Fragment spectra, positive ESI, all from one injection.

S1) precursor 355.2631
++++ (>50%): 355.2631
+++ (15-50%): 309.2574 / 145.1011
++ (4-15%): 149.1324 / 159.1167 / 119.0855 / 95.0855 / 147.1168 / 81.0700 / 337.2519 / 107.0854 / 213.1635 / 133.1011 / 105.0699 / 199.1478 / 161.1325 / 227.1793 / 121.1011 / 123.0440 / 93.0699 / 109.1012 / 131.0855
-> The ion is C24H35O2+. Likely class: Steroids and steroid derivatives. tR 328 s.
Peak formulas, by exact mass: 355.2631 C24H35O2+ (precursor); 337.2519 C24H33O+ (loss of H2O); 309.2574 C23H33+ (loss of CH2O2); 227.1793 C17H23+; 213.1635 C16H21+; 199.1478 C15H19+; 161.1325 C12H17+; 159.1167 C12H15+; 149.1324 C11H17+; 131.0855 C10H11+; 123.0440 C7H7O2+; 119.0855 C9H11+; 109.1012 C8H13+; 107.0854 C8H11+; 105.0699 C8H9+; 95.0855 C7H11+; 93.0699 C7H9+; 81.0700 C6H9+

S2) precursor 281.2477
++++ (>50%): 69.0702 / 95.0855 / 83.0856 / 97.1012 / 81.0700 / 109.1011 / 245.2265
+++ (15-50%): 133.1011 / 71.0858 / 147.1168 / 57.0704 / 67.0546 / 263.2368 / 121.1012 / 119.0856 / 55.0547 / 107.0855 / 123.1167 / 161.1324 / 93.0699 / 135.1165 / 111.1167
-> The ion is C18H33O2+. tR 323 s.
Peak formulas, by exact mass: 263.2368 C18H31O+ (loss of H2O); 245.2265 C18H29+ (loss of 2 H2O); 123.1167 C9H15+; 119.0856 C9H11+; 111.1167 C8H15+; 109.1011 C8H13+; 107.0855 C8H11+; 97.1012 C7H13+; 95.0855 C7H11+; 93.0699 C7H9+; 83.0856 C6H11+; 81.0700 C6H9+; 71.0858 C5H11+; 69.0702 C5H9+; 67.0546 C5H7+; 57.0704 C4H9+; 55.0547 C4H7+

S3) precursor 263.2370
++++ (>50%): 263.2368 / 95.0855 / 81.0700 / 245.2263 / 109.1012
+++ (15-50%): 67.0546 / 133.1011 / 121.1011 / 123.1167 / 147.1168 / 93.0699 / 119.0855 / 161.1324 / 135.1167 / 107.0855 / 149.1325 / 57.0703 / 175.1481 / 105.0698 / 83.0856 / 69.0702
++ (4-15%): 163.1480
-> The ion is C18H31O+. Likely class: Fatty Acyls. tR 322 s.
Peak formulas, by exact mass: 263.2368 C18H31O+ (precursor); 245.2263 C18H29+ (loss of H2O); 175.1481 C13H19+ (loss of C5H12O); 163.1480 C12H19+; 161.1324 C12H17+; 149.1325 C11H17+; 123.1167 C9H15+; 119.0855 C9H11+; 109.1012 C8H13+; 107.0855 C8H11+; 105.0698 C8H9+; 95.0855 C7H11+; 93.0699 C7H9+; 83.0856 C6H11+; 81.0700 C6H9+; 69.0702 C5H9+; 67.0546 C5H7+; 57.0703 C4H9+

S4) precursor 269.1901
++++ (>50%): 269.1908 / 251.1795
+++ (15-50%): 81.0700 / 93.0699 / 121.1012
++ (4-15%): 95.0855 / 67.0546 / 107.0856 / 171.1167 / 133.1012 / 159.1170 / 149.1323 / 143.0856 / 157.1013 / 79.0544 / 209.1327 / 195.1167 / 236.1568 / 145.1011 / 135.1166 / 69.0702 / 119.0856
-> The ion is C19H25O+. tR 319 s.
Peak formulas, by exact mass: 269.1908 C19H25O+ (precursor); 251.1795 C19H23+ (loss of H2O); 236.1568 C18H20+•; 209.1327 C16H17+ (loss of C3H8O); 195.1167 C15H15+ (loss of C4H10O); 171.1167 C13H15+ (loss of C6H10O); 159.1170 C12H15+; 157.1013 C12H13+; 149.1323 C11H17+; 143.0856 C11H11+; 119.0856 C9H11+; 107.0856 C8H11+; 95.0855 C7H11+; 93.0699 C7H9+; 81.0700 C6H9+; 79.0544 C6H7+; 69.0702 C5H9+; 67.0546 C5H7+

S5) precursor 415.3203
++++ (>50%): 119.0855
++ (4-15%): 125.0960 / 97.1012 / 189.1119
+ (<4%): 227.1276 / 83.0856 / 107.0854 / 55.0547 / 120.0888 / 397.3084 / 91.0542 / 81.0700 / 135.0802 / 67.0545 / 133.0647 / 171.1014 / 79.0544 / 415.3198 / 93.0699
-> The ion is C27H43O3+. tR 336 s.
Peak formulas, by exact mass: 415.3198 C27H43O3+ (precursor); 125.0960 C8H13O+; 119.0855 C9H11+; 97.1012 C7H13+

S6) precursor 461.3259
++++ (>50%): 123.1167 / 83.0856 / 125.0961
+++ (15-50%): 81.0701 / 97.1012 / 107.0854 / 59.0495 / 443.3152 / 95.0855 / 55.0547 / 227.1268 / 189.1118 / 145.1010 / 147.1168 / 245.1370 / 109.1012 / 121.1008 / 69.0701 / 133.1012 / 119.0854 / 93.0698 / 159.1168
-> Tentative composition C28H45O5+. tR 332 s.
Peak formulas, by exact mass: 443.3152 C28H43O4+ (loss of H2O); 227.1268 C12H19O4+; 189.1118 C9H17O4+; 159.1168 C12H15+; 125.0961 C8H13O+; 123.1167 C9H15+; 119.0854 C9H11+; 109.1012 C8H13+; 107.0854 C8H11+; 97.1012 C7H13+; 95.0855 C7H11+; 93.0698 C7H9+; 83.0856 C6H11+; 81.0701 C6H9+; 69.0701 C5H9+; 59.0495 C3H7O+; 55.0547 C4H7+

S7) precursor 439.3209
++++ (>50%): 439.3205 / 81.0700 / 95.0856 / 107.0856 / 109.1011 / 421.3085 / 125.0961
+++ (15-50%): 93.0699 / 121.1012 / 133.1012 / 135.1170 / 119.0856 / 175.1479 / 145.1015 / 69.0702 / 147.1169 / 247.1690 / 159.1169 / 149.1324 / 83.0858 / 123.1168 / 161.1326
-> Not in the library, but it fragments like a known compound (CC(=CCCC(C)C1CCC2(C)C3=CCC4C(C)(C)C(=O)CCC4(C)C3CCC12C)C(=O)O) offset by -16.0313 = -CH4. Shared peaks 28, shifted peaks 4. Ion C29H43O3+, neutral C29H42O3. Treat the relationship as a lead only. tR 321 s.
Peak formulas, by exact mass: 439.3205 C29H43O3+ (precursor); 247.1690 C16H23O2+; 175.1479 C13H19+; 161.1326 C12H17+; 159.1169 C12H15+; 149.1324 C11H17+; 123.1168 C9H15+; 119.0856 C9H11+; 109.1011 C8H13+; 107.0856 C8H11+; 95.0856 C7H11+; 93.0699 C7H9+; 83.0858 C6H11+; 81.0700 C6H9+; 69.0702 C5H9+

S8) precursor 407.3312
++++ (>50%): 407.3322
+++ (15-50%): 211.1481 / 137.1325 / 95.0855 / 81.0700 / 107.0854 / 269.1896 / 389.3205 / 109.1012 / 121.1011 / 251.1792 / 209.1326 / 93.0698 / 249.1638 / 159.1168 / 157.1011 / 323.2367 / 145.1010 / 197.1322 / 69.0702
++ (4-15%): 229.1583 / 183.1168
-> The ion is C29H43O+. Likely class: Steroids and steroid derivatives. tR 318 s.
Peak formulas, by exact mass: 407.3322 C29H43O+ (precursor); 389.3205 C29H41+ (loss of H2O); 323.2367 C23H31O+ (loss of C6H12); 269.1896 C19H25O+; 251.1792 C19H23+; 249.1638 C19H21+; 229.1583 C16H21O+; 211.1481 C16H19+; 209.1326 C16H17+; 197.1322 C15H17+; 183.1168 C14H15+; 159.1168 C12H15+; 157.1011 C12H13+; 137.1325 C10H17+; 109.1012 C8H13+; 107.0854 C8H11+; 95.0855 C7H11+; 93.0698 C7H9+; 81.0700 C6H9+; 69.0702 C5H9+

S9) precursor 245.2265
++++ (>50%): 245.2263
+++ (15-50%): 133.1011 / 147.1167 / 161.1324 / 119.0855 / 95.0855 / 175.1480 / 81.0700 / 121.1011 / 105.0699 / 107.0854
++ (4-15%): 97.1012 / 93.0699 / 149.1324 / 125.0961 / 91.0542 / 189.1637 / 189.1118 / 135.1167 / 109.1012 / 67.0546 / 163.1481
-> The ion is C18H29+. tR 324 s.
Peak formulas, by exact mass: 245.2263 C18H29+ (precursor); 189.1637 C14H21+ (loss of C4H8); 175.1480 C13H19+ (loss of C5H10); 163.1481 C12H19+ (loss of C6H10); 161.1324 C12H17+ (loss of C6H12); 149.1324 C11H17+ (loss of C7H12); 119.0855 C9H11+; 109.1012 C8H13+; 107.0854 C8H11+; 105.0699 C8H9+; 97.1012 C7H13+; 95.0855 C7H11+; 93.0699 C7H9+; 91.0542 C7H7+; 81.0700 C6H9+; 67.0546 C5H7+

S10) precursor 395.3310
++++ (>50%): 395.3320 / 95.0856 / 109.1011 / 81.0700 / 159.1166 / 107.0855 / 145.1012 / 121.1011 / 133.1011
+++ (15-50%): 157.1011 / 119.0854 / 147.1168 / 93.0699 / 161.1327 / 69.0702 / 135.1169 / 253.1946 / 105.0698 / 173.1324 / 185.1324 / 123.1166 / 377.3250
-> The ion is C28H43O+. tR 320 s.
Peak formulas, by exact mass: 395.3320 C28H43O+ (precursor); 253.1946 C19H25+; 185.1324 C14H17+; 173.1324 C13H17+; 161.1327 C12H17+; 159.1166 C12H15+; 157.1011 C12H13+; 123.1166 C9H15+; 119.0854 C9H11+; 109.1011 C8H13+; 107.0855 C8H11+; 105.0698 C8H9+; 95.0856 C7H11+; 93.0699 C7H9+; 81.0700 C6H9+; 69.0702 C5H9+

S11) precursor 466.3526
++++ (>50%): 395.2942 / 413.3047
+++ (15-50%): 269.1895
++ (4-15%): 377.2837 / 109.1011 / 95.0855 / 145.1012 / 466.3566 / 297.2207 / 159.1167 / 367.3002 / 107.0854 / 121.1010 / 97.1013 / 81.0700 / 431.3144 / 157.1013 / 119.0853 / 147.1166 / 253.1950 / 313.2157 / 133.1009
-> The ion is C27H48NO5+. tR 329 s.
Peak formulas, by exact mass: 466.3566 C27H48NO5+ (precursor); 431.3144 C27H43O4+ (loss of H2O + NH3); 413.3047 C27H41O3+ (loss of 2 H2O + NH3); 395.2942 C27H39O2+ (loss of H9NO3); 377.2837 C27H37O+ (loss of H11NO4); 367.3002 C26H39O+ (loss of CH9NO4); 253.1950 C19H25+; 159.1167 C12H15+; 157.1013 C12H13+; 119.0853 C9H11+; 109.1011 C8H13+; 107.0854 C8H11+; 97.1013 C7H13+; 95.0855 C7H11+; 81.0700 C6H9+

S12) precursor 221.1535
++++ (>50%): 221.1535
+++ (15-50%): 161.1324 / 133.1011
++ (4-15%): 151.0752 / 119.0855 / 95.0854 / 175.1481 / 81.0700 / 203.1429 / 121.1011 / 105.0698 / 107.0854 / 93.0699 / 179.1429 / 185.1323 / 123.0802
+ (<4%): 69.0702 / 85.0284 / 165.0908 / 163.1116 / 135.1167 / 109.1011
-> The ion is C14H21O2+. tR 327 s.
Peak formulas, by exact mass: 221.1535 C14H21O2+ (precursor); 203.1429 C14H19O+ (loss of H2O); 185.1323 C14H17+ (loss of 2 H2O); 179.1429 C12H19O+ (loss of C2H2O); 175.1481 C13H19+ (loss of CH2O2); 165.0908 C10H13O2+ (loss of C4H8); 163.1116 C11H15O+ (loss of C3H6O); 161.1324 C12H17+ (loss of C2H4O2); 151.0752 C9H11O2+ (loss of C5H10); 123.0802 C8H11O+ (loss of C6H10O); 119.0855 C9H11+; 109.1011 C8H13+; 107.0854 C8H11+; 105.0698 C8H9+; 95.0854 C7H11+; 93.0699 C7H9+; 85.0284 C4H5O2+; 81.0700 C6H9+; 69.0702 C5H9+

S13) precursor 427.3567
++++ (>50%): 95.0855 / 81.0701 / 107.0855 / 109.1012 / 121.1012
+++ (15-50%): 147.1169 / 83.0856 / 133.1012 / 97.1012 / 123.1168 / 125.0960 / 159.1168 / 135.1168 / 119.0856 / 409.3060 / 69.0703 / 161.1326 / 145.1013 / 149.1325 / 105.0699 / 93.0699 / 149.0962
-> The ion is C29H47O2+. tR 322 s.
Peak formulas, by exact mass: 161.1326 C12H17+; 159.1168 C12H15+; 149.1325 C11H17+; 149.0962 C10H13O+; 125.0960 C8H13O+; 123.1168 C9H15+; 119.0856 C9H11+; 109.1012 C8H13+; 107.0855 C8H11+; 105.0699 C8H9+; 97.1012 C7H13+; 95.0855 C7H11+; 93.0699 C7H9+; 83.0856 C6H11+; 81.0701 C6H9+; 69.0703 C5H9+

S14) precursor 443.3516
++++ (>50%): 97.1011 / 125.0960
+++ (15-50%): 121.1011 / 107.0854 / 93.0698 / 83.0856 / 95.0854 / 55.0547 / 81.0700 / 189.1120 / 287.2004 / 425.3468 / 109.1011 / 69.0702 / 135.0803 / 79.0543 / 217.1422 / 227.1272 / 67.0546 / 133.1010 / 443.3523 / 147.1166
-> The ion is C29H47O3+. tR 335 s.
Peak formulas, by exact mass: 443.3523 C29H47O3+ (precursor); 287.2004 C19H27O2+; 135.0803 C9H11O+; 125.0960 C8H13O+; 109.1011 C8H13+; 107.0854 C8H11+; 97.1011 C7H13+; 95.0854 C7H11+; 93.0698 C7H9+; 83.0856 C6H11+; 81.0700 C6H9+; 79.0543 C6H7+; 69.0702 C5H9+; 67.0546 C5H7+; 55.0547 C4H7+

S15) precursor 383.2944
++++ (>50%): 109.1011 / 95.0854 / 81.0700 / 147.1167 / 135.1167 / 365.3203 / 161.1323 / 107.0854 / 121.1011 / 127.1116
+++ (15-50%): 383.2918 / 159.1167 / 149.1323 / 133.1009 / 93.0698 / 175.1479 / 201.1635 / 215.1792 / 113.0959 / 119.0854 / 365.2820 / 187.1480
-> The ion is C26H39O2+. tR 332 s.
Peak formulas, by exact mass: 383.2918 C26H39O2+ (precursor); 215.1792 C16H23+; 201.1635 C15H21+; 187.1480 C14H19+; 175.1479 C13H19+; 161.1323 C12H17+; 159.1167 C12H15+; 149.1323 C11H17+; 127.1116 C8H15O+; 119.0854 C9H11+; 113.0959 C7H13O+; 109.1011 C8H13+; 107.0854 C8H11+; 95.0854 C7H11+; 93.0698 C7H9+; 81.0700 C6H9+

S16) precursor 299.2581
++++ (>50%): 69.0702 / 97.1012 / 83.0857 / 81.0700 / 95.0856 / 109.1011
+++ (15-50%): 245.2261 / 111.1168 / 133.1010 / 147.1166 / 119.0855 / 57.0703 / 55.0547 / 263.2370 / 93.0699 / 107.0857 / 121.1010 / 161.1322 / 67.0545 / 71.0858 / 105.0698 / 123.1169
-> The ion is C18H35O3+. tR 324 s.
Peak formulas, by exact mass: 263.2370 C18H31O+ (loss of 2 H2O); 245.2261 C18H29+ (loss of 3 H2O); 161.1322 C12H17+; 123.1169 C9H15+; 119.0855 C9H11+; 111.1168 C8H15+; 109.1011 C8H13+; 107.0857 C8H11+; 105.0698 C8H9+; 97.1012 C7H13+; 95.0856 C7H11+; 93.0699 C7H9+; 83.0857 C6H11+; 81.0700 C6H9+; 71.0858 C5H11+; 69.0702 C5H9+; 67.0545 C5H7+; 57.0703 C4H9+; 55.0547 C4H7+

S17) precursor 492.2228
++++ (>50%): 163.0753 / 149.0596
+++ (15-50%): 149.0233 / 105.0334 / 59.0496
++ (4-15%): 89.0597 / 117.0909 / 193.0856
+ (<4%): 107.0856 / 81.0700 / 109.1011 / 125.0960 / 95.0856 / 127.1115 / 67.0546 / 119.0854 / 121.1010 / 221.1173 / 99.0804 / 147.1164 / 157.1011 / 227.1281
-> Likely formula C25H30O9 ([M+NH4]+, ion C25H34NO9+). tR 328 s.
Peak formulas, by exact mass: 193.0856 C11H13O3+; 163.0753 C10H11O2+; 149.0596 C9H9O2+; 149.0233 C8H5O3+; 117.0909 C6H13O2+; 105.0334 C7H5O+; 89.0597 C4H9O2+; 59.0496 C3H7O+

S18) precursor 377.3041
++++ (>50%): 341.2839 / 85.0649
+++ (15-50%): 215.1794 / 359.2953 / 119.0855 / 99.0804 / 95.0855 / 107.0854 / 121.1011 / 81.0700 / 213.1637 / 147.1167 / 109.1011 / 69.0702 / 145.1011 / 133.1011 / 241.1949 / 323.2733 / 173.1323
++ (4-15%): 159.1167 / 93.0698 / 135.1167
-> The ion is C24H41O3+. tR 338 s.
Peak formulas, by exact mass: 359.2953 C24H39O2+ (loss of H2O); 341.2839 C24H37O+ (loss of 2 H2O); 323.2733 C24H35+ (loss of 3 H2O); 215.1794 C16H23+; 173.1323 C13H17+; 159.1167 C12H15+; 119.0855 C9H11+; 109.1011 C8H13+; 107.0854 C8H11+; 99.0804 C6H11O+; 95.0855 C7H11+; 93.0698 C7H9+; 85.0649 C5H9O+; 81.0700 C6H9+; 69.0702 C5H9+

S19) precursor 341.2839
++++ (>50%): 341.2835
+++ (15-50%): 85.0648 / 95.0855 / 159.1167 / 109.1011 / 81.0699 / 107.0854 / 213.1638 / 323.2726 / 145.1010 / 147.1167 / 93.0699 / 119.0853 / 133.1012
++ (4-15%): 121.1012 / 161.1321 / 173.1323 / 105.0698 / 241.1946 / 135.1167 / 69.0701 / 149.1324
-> The ion is C24H37O+. tR 335 s.
Peak formulas, by exact mass: 341.2835 C24H37O+ (precursor); 323.2726 C24H35+ (loss of H2O); 241.1946 C18H25+; 213.1638 C16H21+; 173.1323 C13H17+; 161.1321 C12H17+; 159.1167 C12H15+; 149.1324 C11H17+; 119.0853 C9H11+; 109.1011 C8H13+; 107.0854 C8H11+; 105.0698 C8H9+; 95.0855 C7H11+; 93.0699 C7H9+; 85.0648 C5H9O+; 81.0699 C6H9+; 69.0701 C5H9+

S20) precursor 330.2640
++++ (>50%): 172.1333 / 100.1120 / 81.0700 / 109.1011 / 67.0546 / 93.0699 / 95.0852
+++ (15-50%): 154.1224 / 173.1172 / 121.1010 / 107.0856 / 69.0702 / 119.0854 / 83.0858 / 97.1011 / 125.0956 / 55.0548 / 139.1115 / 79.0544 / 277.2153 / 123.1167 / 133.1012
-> The ion is C18H36NO4+. tR 338 s.
Peak formulas, by exact mass: 277.2153 C18H29O2+ (loss of 2 H2O + NH3); 173.1172 C9H17O3+; 172.1333 C9H18NO2+; 154.1224 C9H16NO+; 139.1115 C9H15O+; 125.0956 C8H13O+; 123.1167 C9H15+; 119.0854 C9H11+; 109.1011 C8H13+; 107.0856 C8H11+; 97.1011 C7H13+; 95.0852 C7H11+; 93.0699 C7H9+; 83.0858 C6H11+; 81.0700 C6H9+; 79.0544 C6H7+; 69.0702 C5H9+; 67.0546 C5H7+; 55.0548 C4H7+

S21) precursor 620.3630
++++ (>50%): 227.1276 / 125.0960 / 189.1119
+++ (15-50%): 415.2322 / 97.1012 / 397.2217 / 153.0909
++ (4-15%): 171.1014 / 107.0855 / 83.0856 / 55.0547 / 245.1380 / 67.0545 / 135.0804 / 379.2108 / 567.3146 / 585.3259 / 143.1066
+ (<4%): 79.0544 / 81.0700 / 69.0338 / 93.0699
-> Tentative composition C30H54NO12+. tR 336 s.
Peak formulas, by exact mass: 585.3259 C30H49O11+ (loss of H2O + NH3); 567.3146 C30H47O10+ (loss of 2 H2O + NH3); 415.2322 C21H35O8+; 397.2217 C21H33O7+; 245.1380 C12H21O5+; 227.1276 C12H19O4+; 189.1119 C9H17O4+; 171.1014 C9H15O3+; 153.0909 C9H13O2+; 143.1066 C8H15O2+; 135.0804 C9H11O+; 125.0960 C8H13O+; 107.0855 C8H11+; 97.1012 C7H13+; 83.0856 C6H11+; 67.0545 C5H7+; 55.0547 C4H7+

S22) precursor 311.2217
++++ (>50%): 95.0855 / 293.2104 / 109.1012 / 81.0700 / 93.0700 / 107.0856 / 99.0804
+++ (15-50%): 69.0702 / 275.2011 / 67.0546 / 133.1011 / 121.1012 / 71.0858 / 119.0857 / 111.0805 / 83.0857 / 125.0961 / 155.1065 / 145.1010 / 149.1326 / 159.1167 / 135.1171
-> The ion is C18H31O4+. tR 323 s.
Peak formulas, by exact mass: 293.2104 C18H29O3+ (loss of H2O); 275.2011 C18H27O2+ (loss of 2 H2O); 159.1167 C12H15+; 155.1065 C9H15O2+; 149.1326 C11H17+; 125.0961 C8H13O+; 119.0857 C9H11+; 111.0805 C7H11O+; 109.1012 C8H13+; 107.0856 C8H11+; 99.0804 C6H11O+; 95.0855 C7H11+; 93.0700 C7H9+; 83.0857 C6H11+; 81.0700 C6H9+; 71.0858 C5H11+; 69.0702 C5H9+; 67.0546 C5H7+

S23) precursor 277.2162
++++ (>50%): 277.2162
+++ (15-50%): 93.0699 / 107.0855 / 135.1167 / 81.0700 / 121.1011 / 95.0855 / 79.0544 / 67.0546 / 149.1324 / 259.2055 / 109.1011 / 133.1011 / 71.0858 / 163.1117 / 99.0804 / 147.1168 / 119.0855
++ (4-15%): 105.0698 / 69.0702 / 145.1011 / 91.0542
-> The ion is C18H29O2+. tR 326 s.
Peak formulas, by exact mass: 277.2162 C18H29O2+ (precursor); 259.2055 C18H27O+ (loss of H2O); 163.1117 C11H15O+; 149.1324 C11H17+; 119.0855 C9H11+; 109.1011 C8H13+; 107.0855 C8H11+; 105.0698 C8H9+; 99.0804 C6H11O+; 95.0855 C7H11+; 93.0699 C7H9+; 91.0542 C7H7+; 81.0700 C6H9+; 79.0544 C6H7+; 71.0858 C5H11+; 69.0702 C5H9+; 67.0546 C5H7+

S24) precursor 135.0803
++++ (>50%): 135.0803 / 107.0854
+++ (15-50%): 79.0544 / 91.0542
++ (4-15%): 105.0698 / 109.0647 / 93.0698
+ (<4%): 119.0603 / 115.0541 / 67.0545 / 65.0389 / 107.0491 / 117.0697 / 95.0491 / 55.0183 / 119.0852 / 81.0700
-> The ion is C9H11O+. tR 333 s.
Peak formulas, by exact mass: 135.0803 C9H11O+ (precursor); 109.0647 C7H9O+ (loss of C2H2); 107.0854 C8H11+ (loss of CO); 105.0698 C8H9+ (loss of CH2O); 93.0698 C7H9+ (loss of C2H2O); 91.0542 C7H7+ (loss of C2H4O); 79.0544 C6H7+ (loss of C3H4O)

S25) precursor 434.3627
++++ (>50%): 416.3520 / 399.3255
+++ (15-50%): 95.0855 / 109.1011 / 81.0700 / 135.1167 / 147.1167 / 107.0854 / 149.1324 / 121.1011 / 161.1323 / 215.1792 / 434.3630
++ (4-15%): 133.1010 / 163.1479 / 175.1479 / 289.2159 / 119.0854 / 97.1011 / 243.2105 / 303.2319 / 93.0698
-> The ion is C27H48NO3+. Likely class: Steroids and steroid derivatives. tR 324 s.
Peak formulas, by exact mass: 434.3630 C27H48NO3+ (precursor); 416.3520 C27H46NO2+ (loss of H2O); 399.3255 C27H43O2+ (loss of H2O + NH3); 303.2319 C20H31O2+; 289.2159 C19H29O2+; 243.2105 C18H27+; 215.1792 C16H23+; 175.1479 C13H19+; 163.1479 C12H19+; 161.1323 C12H17+; 149.1324 C11H17+; 119.0854 C9H11+; 109.1011 C8H13+; 107.0854 C8H11+; 97.1011 C7H13+; 95.0855 C7H11+; 93.0698 C7H9+; 81.0700 C6H9+

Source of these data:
Source given for the study: environmental samples
MS platform: Q Exactive
Method: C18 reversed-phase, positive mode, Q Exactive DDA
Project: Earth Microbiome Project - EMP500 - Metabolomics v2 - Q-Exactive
